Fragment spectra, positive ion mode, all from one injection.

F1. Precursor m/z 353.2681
67.0549 214 (C5H7+) / 81.0705 340 (C6H9+)
95.0860 360 (C7H11+) / 109.1017 297 (C8H13+)
121.1015 251 (C9H13+) / 123.1170 161 (C9H15+)
135.1171 190 (C10H15+) / 243.2110 275 (C18H27+ (loss of C3H10O4))
261.2212 999 (C18H29O+ (loss of C3H8O3)) / 353.2682 381 (C21H37O4+ (precursor))
Result: [M+H]+ of MG 18:3, C21H36O4. Confidence 0.93. Eluted at 14.2 min.

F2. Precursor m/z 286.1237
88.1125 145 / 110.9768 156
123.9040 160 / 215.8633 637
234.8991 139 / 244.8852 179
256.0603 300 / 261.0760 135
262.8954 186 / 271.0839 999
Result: Not annotated. Eluted at 14.2 min.

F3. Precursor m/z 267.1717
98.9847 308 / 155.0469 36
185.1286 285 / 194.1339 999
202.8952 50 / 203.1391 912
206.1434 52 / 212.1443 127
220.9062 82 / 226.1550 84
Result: No confident match or formula. Eluted at 14.3 min.

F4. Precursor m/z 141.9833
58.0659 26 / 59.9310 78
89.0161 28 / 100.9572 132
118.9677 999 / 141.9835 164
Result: Unassigned. Eluted at 14.3 min.

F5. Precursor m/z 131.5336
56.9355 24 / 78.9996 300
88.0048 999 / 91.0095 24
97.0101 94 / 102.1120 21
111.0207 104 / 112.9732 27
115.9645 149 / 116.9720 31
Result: Not annotated. Eluted at 14.3 min.

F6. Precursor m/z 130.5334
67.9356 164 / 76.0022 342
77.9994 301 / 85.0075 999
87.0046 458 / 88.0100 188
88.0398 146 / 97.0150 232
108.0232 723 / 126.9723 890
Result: Unassigned. Eluted at 14.4 min.

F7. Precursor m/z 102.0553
56.9655 115 / 57.0643 26
60.0451 999 (C2H6NO+ (loss of C2H2O)) / 61.0291 58 (C2H5O2+ (loss of C2H3N))
64.9980 32 / 70.0133 106
79.0186 53
Result: Ion formula C4H8NO2+; adduct and structure open. Confidence 0.99. Eluted at 14.4 min.

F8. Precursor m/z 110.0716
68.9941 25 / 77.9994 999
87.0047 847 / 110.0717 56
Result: No annotation. Eluted at 14.4 min.

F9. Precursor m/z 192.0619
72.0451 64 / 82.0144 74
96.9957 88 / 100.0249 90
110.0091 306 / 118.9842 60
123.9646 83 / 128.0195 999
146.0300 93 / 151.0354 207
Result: Unknown. Eluted at 14.5 min.

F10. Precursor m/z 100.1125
55.0549 411 (C4H7+ (loss of C2H7N)) / 57.0454 56
83.0245 115 / 83.0861 999 (C6H11+ (loss of NH3))
100.1125 396 (C6H14N+ (precursor))
Result: Ion formula C6H14N+; adduct and structure open. Confidence 0.92. Eluted at 14.5 min.

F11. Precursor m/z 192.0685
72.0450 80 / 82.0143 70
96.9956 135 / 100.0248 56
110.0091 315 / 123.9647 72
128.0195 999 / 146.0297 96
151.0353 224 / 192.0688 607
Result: No confident match or formula. Eluted at 14.6 min.

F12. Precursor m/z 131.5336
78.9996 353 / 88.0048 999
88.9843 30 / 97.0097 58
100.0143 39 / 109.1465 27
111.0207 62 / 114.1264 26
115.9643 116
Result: Unknown. Eluted at 14.6 min.

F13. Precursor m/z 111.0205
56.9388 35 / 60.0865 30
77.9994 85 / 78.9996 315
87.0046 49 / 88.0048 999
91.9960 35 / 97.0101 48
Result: Unknown. Eluted at 14.7 min.

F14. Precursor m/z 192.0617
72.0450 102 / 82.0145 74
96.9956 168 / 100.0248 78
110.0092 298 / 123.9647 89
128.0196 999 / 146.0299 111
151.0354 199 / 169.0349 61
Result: Not annotated. Eluted at 14.8 min.

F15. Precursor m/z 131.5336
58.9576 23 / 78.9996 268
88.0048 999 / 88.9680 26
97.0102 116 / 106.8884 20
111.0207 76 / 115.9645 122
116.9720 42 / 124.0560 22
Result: Not annotated. Eluted at 14.8 min.

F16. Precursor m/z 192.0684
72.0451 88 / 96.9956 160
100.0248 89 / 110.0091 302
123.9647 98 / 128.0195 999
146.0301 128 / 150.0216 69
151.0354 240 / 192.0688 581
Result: No confident match or formula. Eluted at 14.9 min.

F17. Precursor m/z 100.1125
55.0549 373 (C4H7+ (loss of C2H7N)) / 57.0763 58
58.0658 67 (C3H8N+ (loss of C3H6)) / 83.0246 208
83.0861 999 (C6H11+ (loss of NH3)) / 100.1126 439 (C6H14N+ (precursor))
Result: Ion formula C6H14N+; adduct and structure open. Confidence 0.92. Eluted at 14.9 min.

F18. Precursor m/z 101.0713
59.0611 539 (C2H7N2+ (loss of C2H2O)) / 60.0451 999 (C2H6NO+ (loss of C2H3N))
83.0610 20 / 101.0713 103 (C4H9N2O+ (precursor))
Result: Ion formula C4H9N2O+; adduct and structure open. Confidence 0.95. Eluted at 15.0 min.

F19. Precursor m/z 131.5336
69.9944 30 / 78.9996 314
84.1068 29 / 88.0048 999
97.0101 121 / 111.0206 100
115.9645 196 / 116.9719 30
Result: Unassigned. Eluted at 15.0 min.

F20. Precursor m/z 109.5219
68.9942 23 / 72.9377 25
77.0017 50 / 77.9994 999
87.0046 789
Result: Not annotated. Eluted at 15.0 min.

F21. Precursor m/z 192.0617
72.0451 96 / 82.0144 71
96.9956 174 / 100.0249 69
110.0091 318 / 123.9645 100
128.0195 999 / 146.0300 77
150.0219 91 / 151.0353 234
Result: No annotation. Eluted at 15.0 min.

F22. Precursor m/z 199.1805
74.0971 999 (C4H12N+ (loss of C7H11NO)) / 83.0861 51 (C6H11+ (loss of C5H12N2O))
100.0762 287 (C5H10NO+ (loss of C6H13N)) / 106.9923 84
115.9643 114 / 116.9673 45
125.0026 54 / 158.0025 82
176.0131 44 / 199.1805 626 (C11H23N2O+ (precursor))
Result: C11H23N2O+; most likely C11H22N2O as [M+H]+. No structure assigned. Likely class: Organic carbonic acids and derivatives. Confidence 0.91. Eluted at 15.0 min.
Ranked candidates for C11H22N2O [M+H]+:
  3-cyclohexyl-1,1-diethylurea, CCN(CC)C(=O)NC1CCCCC1 (0.19)
  none of these (0.81)

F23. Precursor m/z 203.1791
81.0703 165 (C6H9+ (loss of C9H14)) / 95.0860 203 (C7H11+ (loss of C8H12))
105.0703 164 (C8H9+ (loss of C7H14)) / 109.1016 140 (C8H13+ (loss of C7H10))
119.0857 181 (C9H11+ (loss of C6H12)) / 133.1012 189 (C10H13+ (loss of C5H10))
133.9747 185 / 147.1169 699 (C11H15+ (loss of C4H8))
161.1322 149 (C12H17+ (loss of C3H6)) / 203.1794 999 (C15H23+ (precursor))
Result: Ion formula C15H23+; adduct and structure open. Confidence 1.00. Eluted at 15.1 min.

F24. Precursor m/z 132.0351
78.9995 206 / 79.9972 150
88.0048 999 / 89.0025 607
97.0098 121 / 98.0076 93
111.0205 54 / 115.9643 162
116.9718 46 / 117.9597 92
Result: Unknown. Eluted at 15.1 min.

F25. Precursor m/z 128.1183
58.0659 247 (C3H8N+ (loss of C3H6N2)) / 59.0302 55
70.0657 184 (C4H8N+ (loss of C2H6N2)) / 81.8866 49
85.0765 46 (C4H9N2+ (loss of C2H5N)) / 86.0605 269
87.0684 57 / 100.0872 172 (C4H10N3+ (loss of C2H4))
111.0920 999 (C6H11N2+ (loss of NH3)) / 128.1179 72 (C6H14N3+ (precursor))
Result: Ion formula C6H14N3+; adduct and structure open. Confidence 1.00. Eluted at 15.2 min.
Ranked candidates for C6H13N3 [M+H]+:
  3-(3-aminopropylamino)propanenitrile, N#CCCNCCCN (0.10)
  (2-methyl-1,4,5,6-tetrahydropyrimidin-6-yl)methanamine, CC1=NCCC(CN)N1 (0.06)
  none of these (0.84)

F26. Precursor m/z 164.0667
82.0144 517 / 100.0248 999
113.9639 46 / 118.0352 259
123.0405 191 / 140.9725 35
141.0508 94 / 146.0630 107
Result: Unknown. Eluted at 15.2 min.

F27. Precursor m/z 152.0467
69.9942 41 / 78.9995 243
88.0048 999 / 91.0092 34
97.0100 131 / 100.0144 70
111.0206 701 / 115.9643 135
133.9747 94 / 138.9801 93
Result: Not annotated. Eluted at 15.3 min.

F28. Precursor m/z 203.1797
81.0705 99 (C6H9+ (loss of C9H14)) / 95.0859 212 (C7H11+ (loss of C8H12))
107.0860 118 (C8H11+ (loss of C7H12)) / 109.1014 118 (C8H13+ (loss of C7H10))
119.0859 144 (C9H11+ (loss of C6H12)) / 133.1013 147 (C10H13+ (loss of C5H10))
133.9747 105 / 147.1168 298 (C11H15+ (loss of C4H8))
161.1324 122 (C12H17+ (loss of C3H6)) / 203.1794 999 (C15H23+ (precursor))
Result: Ion formula C15H23+; adduct and structure open. Confidence 1.00. Eluted at 15.3 min.

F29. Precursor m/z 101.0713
56.0502 30 / 58.0295 30
59.0611 799 (C2H7N2+ (loss of C2H2O)) / 60.0451 999 (C2H6NO+ (loss of C2H3N))
83.0609 54 (C4H7N2+ (loss of H2O)) / 101.0713 146 (C4H9N2O+ (precursor))
Result: Ion formula C4H9N2O+; adduct and structure open. Confidence 0.95. Eluted at 15.3 min.

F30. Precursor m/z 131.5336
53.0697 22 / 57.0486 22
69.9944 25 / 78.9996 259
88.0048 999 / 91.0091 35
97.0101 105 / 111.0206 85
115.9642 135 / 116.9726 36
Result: No confident match or formula. Eluted at 15.3 min.

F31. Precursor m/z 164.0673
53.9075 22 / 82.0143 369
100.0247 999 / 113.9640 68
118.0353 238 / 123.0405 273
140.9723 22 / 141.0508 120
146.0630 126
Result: Unknown. Eluted at 15.4 min.

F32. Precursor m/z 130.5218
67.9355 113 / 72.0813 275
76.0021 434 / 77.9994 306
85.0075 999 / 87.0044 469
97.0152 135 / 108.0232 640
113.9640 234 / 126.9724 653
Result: Unknown. Eluted at 15.4 min.

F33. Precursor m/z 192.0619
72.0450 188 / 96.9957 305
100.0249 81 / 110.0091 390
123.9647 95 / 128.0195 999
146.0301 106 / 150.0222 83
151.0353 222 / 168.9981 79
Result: Not annotated. Eluted at 15.4 min.

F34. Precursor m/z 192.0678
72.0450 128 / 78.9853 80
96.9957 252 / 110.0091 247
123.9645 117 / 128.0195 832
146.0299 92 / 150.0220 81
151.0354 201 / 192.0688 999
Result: Unknown. Eluted at 15.4 min.

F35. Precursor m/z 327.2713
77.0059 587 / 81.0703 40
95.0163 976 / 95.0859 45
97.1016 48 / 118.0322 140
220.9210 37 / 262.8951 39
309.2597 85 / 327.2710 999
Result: No annotation. Eluted at 15.4 min.

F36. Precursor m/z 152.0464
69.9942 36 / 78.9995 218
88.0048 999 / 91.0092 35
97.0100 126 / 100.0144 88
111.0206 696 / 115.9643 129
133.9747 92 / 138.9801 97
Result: No confident match or formula. Eluted at 15.4 min.

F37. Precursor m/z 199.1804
74.0971 999 (C4H12N+ (loss of C7H11NO)) / 100.0762 278 (C5H10NO+ (loss of C6H13N))
106.9924 76 / 115.9644 127
116.9619 74 / 125.0028 84
133.9743 46 / 158.0029 115
176.0133 47 / 199.1803 689 (C11H23N2O+ (precursor))
Result: C11H23N2O+; most likely C11H22N2O as [M+H]+. No structure assigned. Confidence 0.94. Eluted at 15.5 min.
Ranked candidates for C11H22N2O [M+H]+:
  3-cyclohexyl-1,1-diethylurea, CCN(CC)C(=O)NC1CCCCC1 (0.31)
  none of these (0.69)

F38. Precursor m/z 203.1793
81.0705 176 (C6H9+ (loss of C9H14)) / 95.0860 98 (C7H11+ (loss of C8H12))
105.0702 90 (C8H9+ (loss of C7H14)) / 109.1016 105 (C8H13+ (loss of C7H10))
119.0857 100 (C9H11+ (loss of C6H12)) / 121.1015 54 (C9H13+ (loss of C6H10))
133.1013 179 (C10H13+ (loss of C5H10)) / 147.1169 510 (C11H15+ (loss of C4H8))
161.1326 112 (C12H17+ (loss of C3H6)) / 203.1794 999 (C15H23+ (precursor))
Result: Ion formula C15H23+; adduct and structure open. Confidence 1.00. Eluted at 15.5 min.

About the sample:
Organism: Gossypium
Acquired on: Q Exactive
Preparation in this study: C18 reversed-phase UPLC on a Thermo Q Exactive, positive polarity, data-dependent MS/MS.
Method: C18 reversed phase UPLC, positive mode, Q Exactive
Material: cotton leaves
Project: Massive Cotton pos gutcontent faeces
